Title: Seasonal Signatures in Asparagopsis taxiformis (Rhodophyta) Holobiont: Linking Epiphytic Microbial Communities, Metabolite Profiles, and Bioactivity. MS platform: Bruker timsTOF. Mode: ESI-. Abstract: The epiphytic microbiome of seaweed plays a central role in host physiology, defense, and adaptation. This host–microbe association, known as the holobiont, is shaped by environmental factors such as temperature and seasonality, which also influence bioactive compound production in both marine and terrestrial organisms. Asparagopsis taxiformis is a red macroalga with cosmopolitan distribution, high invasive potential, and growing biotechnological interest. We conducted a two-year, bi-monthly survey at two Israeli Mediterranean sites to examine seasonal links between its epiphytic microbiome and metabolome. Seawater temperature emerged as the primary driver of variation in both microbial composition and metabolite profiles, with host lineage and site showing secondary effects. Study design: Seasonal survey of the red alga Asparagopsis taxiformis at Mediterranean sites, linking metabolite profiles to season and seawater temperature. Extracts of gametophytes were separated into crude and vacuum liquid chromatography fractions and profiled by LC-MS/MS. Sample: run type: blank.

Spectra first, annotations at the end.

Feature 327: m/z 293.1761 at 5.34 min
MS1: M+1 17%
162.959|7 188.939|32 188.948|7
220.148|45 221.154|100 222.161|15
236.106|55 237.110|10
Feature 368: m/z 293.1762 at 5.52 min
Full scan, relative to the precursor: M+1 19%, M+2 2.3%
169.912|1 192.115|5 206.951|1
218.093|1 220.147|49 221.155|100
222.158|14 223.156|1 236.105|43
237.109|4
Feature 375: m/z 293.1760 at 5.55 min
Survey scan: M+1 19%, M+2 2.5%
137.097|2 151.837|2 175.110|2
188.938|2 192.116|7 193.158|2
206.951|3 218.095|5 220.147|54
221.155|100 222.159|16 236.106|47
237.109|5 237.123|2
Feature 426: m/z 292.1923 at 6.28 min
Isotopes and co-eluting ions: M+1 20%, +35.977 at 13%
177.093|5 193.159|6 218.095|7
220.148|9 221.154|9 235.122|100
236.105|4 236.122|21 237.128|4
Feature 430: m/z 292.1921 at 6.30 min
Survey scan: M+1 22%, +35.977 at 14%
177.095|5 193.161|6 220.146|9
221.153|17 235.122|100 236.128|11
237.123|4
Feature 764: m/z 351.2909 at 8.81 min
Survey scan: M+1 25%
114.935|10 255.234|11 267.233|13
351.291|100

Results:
327 (293.1761): Likely formula C17H26O4 ([M-H]-, ion C17H25O4-).
Possible structures for C17H26O4 [M-H]- (probability): CC(C)(C)C1=CC(O)(CCC(=O)O)C=C(C(C)(C)C)C1=O, p=0.43; 2-(3,5-ditert-butyl-4-hydroxyphenoxy)propanoic acid, CC(Oc1cc(C(C)(C)C)c(O)c(C(C)(C)C)c1)C(=O)O, p=0.10; not listed, p=0.47
Peak formulas, by exact mass: 236.106 = C13H16O4-•; 221.154 = C14H21O2- (loss of C3H4O2); 220.148 = C14H20O2-•
368 (293.1762): Ion formula C17H25O4-; adduct and structure open. Class: Prenol lipids.
Peak formulas, by exact mass: 236.105 = C13H16O4-•; 221.155 = C14H21O2- (loss of C3H4O2); 220.147 = C14H20O2-•
375 (293.1760): Ion formula C17H25O4-; adduct and structure open.
Peak formulas, by exact mass: 236.106 = C13H16O4-•; 221.155 = C14H21O2- (loss of C3H4O2); 220.147 = C14H20O2-•
426 (292.1923): Likely formula C17H27NO3 ([M-H]-, ion C17H26NO3-).
Peak formulas, by exact mass: 235.122 = C13H17NO3-•; 193.159 = C13H21O- (loss of C4H5NO2)
430 (292.1921): Likely formula C17H27NO3 ([M-H]-, ion C17H26NO3-).
Peak formulas, by exact mass: 235.122 = C13H17NO3-•; 193.161 = C13H21O- (loss of C4H5NO2)
764 (351.2909): Ion formula C22H39O3-; adduct and structure open.
Peak formulas, by exact mass: 351.291 = C22H39O3- (precursor); 267.233 = C17H31O2- (loss of C5H8O); 255.234 = C16H31O2- (loss of C6H8O)
